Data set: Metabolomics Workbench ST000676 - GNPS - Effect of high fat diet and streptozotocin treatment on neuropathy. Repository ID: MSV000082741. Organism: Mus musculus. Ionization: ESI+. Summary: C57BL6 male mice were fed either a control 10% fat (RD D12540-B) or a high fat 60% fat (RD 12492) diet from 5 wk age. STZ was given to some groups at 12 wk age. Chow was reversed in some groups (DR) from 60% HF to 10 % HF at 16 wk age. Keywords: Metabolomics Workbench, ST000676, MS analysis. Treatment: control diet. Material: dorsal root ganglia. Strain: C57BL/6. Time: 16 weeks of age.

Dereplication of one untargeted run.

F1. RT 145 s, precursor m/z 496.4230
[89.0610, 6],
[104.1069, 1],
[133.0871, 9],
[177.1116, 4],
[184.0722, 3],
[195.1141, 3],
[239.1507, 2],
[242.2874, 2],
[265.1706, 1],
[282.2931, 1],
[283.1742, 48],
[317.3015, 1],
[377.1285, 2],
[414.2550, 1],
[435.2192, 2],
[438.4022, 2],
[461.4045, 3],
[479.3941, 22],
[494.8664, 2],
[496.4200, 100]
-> Ion C26H58NO7+, likely [M+NH4]+ of C26H54O7; structure open. Likely class: Organooxygen compounds. (p = 0.96).
Candidates for C26H54O7 [M+NH4]+, with the chance of each: 3,6,9,12,15,18-Hexaoxadotriacontan-1-ol, CCCCCCCCCCCCCCOCCOCCOCCOCCOCCOCCO: 0.30 | CCCCCCCCCCCCC(C)OCCOCCOCCOCCOCCOCCO (in silico): 0.07 | something else: 0.63
Peak formulas, by exact mass: 496.4200 C26H58NO7+ precursor | 479.3941 C26H55O7+ (loss of NH3) | 283.1742 C12H27O7+

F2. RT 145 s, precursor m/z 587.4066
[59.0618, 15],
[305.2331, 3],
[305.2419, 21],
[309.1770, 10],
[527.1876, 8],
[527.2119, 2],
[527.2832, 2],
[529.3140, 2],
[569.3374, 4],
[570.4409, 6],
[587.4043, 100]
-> Unassigned.

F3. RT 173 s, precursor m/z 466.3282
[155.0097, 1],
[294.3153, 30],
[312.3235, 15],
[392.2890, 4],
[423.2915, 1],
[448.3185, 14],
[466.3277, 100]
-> Ion C23H49NO6P+, likely [M+H]+ of C23H48NO6P; structure open. Likely class: Glycerophospholipids. (p = 0.98).
Peak formulas, by exact mass: 466.3277 C23H49NO6P+ precursor | 448.3185 C23H47NO5P+ (loss of H2O) | 294.3153 C20H40N+

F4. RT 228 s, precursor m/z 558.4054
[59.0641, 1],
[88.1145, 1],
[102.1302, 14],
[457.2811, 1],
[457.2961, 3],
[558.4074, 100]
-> Unknown.

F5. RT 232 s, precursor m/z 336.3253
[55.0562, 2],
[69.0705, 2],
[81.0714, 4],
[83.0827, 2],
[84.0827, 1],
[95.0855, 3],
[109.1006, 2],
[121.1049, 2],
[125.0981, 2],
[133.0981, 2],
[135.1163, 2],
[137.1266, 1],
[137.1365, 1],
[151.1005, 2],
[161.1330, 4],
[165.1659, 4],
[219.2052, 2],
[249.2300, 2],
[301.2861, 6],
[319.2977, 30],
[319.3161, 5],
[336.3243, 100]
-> Ion formula C22H42NO+; adduct and structure open. (p = 0.98).
Peak formulas, by exact mass: 336.3243 C22H42NO+ precursor | 319.2977 C22H39O+ (loss of NH3) | 161.1330 C12H17+ | 135.1163 C10H15+ | 109.1006 C8H13+ | 95.0855 C7H11+ | 69.0705 C5H9+

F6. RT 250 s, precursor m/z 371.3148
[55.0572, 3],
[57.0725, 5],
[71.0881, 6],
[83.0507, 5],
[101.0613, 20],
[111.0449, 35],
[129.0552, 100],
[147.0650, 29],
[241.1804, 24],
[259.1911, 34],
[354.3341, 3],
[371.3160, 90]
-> C22H42O4, seen as [M+H]+. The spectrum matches Di(2-ethylhexyl) adipate, CCCCC(CC)COC(=O)CCCCC(=O)OCC(CC)CCCC (MSI level 2). Belongs to Lipids and lipid-like molecules / Fatty Acyls.
Peak formulas, by exact mass: 371.3160 C22H43O4+ precursor | 259.1911 C14H27O4+ (*OC(=O)CCCCC(=O)OCC(CC)CCCC) | 241.1804 C14H25O3+ (*C(=O)CCCCC(=O)OCC(CC)CCCC) | 147.0650 C6H11O4+ | 129.0552 C6H9O3+ | 111.0449 C6H7O2+

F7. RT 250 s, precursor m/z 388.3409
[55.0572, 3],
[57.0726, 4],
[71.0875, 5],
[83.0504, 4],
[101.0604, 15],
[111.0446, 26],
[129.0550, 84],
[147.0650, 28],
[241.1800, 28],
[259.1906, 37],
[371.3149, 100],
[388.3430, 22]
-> Ion formula C22H46NO4+; adduct and structure open. Likely class: Fatty Acyls. (p = 1.00).
Peak formulas, by exact mass: 388.3430 C22H46NO4+ precursor | 371.3149 C22H43O4+ (loss of NH3) | 259.1906 C14H27O4+ | 147.0650 C6H11O4+ | 129.0550 C6H9O3+ | 111.0446 C6H7O2+ | 101.0604 C5H9O2+

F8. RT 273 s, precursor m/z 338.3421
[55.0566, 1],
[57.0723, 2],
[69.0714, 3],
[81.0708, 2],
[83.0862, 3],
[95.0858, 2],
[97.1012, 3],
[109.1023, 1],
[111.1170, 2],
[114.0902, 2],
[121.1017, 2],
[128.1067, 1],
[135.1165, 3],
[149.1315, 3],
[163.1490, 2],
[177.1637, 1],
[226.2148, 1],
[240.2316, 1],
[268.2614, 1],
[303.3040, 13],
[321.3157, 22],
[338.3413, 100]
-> Ion formula C22H44NO+; adduct and structure open. Likely class: Fatty Acyls. (p = 0.98).
Peak formulas, by exact mass: 338.3413 C22H44NO+ precursor | 321.3157 C22H41O+ (loss of NH3) | 303.3040 C22H39+ (loss of H2O + NH3) | 268.2614 C17H34NO+ (loss of C5H10) | 240.2316 C15H30NO+ (loss of C7H14) | 226.2148 C14H28NO+ | 177.1637 C13H21+ | 163.1490 C12H19+ | 149.1315 C11H17+ | 135.1165 C10H15+ | 128.1067 C7H14NO+ | 121.1017 C9H13+ | 114.0902 C6H12NO+ | 111.1170 C8H15+ | 97.1012 C7H13+ | 95.0858 C7H11+ | 83.0862 C6H11+ | 81.0708 C6H9+

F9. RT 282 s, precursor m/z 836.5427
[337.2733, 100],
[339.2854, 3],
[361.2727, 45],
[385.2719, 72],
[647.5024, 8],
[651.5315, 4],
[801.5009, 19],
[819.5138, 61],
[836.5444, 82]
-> Ion C46H79NO10P+, likely [M+NH4]+ of C46H75O10P; structure open. Likely class: Glycerophospholipids. (p = 0.99).
Peak formulas, by exact mass: 836.5444 C46H79NO10P+ precursor | 819.5138 C46H76O10P+ (loss of NH3) | 801.5009 C46H74O9P+ (loss of H2O + NH3) | 361.2727 C23H37O3+ | 337.2733 C21H37O3+

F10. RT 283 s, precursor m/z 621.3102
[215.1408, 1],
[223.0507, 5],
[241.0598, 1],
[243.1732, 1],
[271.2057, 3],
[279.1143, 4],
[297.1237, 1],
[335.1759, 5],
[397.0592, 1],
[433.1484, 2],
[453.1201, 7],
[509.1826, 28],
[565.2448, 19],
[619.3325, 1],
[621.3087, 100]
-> Ion C33H51O7P2+, likely [M+H]+ of C33H50O7P2; structure open. Likely class: Benzene and substituted derivatives. (p = 0.93).
Candidates for C33H50O7P2 [M+H]+, with the chance of each: CC(C)(C)c1ccc(OP2OCC3(CO2)COP(=O)(Oc2ccc(C(C)(C)C)cc2C(C)(C)C)OC3)c(C(C)(C)C)c1: 0.30 | CC(C)(C)c1ccc(OP2(=O)OCC3(CO2)COP(=O)(c2ccc(C(C)(C)C)cc2C(C)(C)C)OC3)c(C(C)(C)C)c1 (in silico): 0.04 | something else: 0.66
Peak formulas, by exact mass: 621.3087 C33H51O7P2+ precursor | 565.2448 C29H43O7P2+ (loss of C4H8) | 509.1826 C25H35O7P2+ | 453.1201 C21H27O7P2+ | 397.0592 C17H19O7P2+ | 279.1143 C15H20O3P+ | 271.2057 C19H27O+

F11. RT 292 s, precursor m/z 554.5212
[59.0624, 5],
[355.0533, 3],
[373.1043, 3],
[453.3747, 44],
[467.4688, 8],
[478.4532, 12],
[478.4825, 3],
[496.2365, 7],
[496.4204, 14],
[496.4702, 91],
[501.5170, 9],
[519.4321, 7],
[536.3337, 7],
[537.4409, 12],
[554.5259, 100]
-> No confident match or formula.

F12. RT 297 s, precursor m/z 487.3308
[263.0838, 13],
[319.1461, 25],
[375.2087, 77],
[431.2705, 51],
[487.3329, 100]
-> Ion C30H48O3P+, likely [M+H]+ of C30H47O3P; structure open. Likely class: Benzene and substituted derivatives. (p = 0.98).
Candidates for C30H47O3P [M+H]+, with the chance of each: CCP(=O)(Oc1ccc(C(C)(C)C)cc1C(C)(C)C)Oc1ccc(C(C)(C)C)cc1C(C)(C)C (in silico): 0.08 | bis(2,4-ditert-butyl-6-methylphenyl) hydrogen phosphite, Cc1cc(C(C)(C)C)cc(C(C)(C)C)c1OP(O)Oc1c(C)cc(C(C)(C)C)cc1C(C)(C)C: 0.06 | bis(2,4-ditert-butylphenyl) ethyl phosphite, CCOP(Oc1ccc(C(C)(C)C)cc1C(C)(C)C)Oc1ccc(C(C)(C)C)cc1C(C)(C)C: 0.04 | bis(2,6-ditert-butyl-4-methylphenyl) hydrogen phosphite, Cc1cc(C(C)(C)C)c(OP(O)Oc2c(C(C)(C)C)cc(C)cc2C(C)(C)C)c(C(C)(C)C)c1: 0.04 | something else: 0.78
Peak formulas, by exact mass: 487.3329 C30H48O3P+ precursor | 431.2705 C26H40O3P+ (loss of C4H8) | 375.2087 C22H32O3P+ | 319.1461 C18H24O3P+
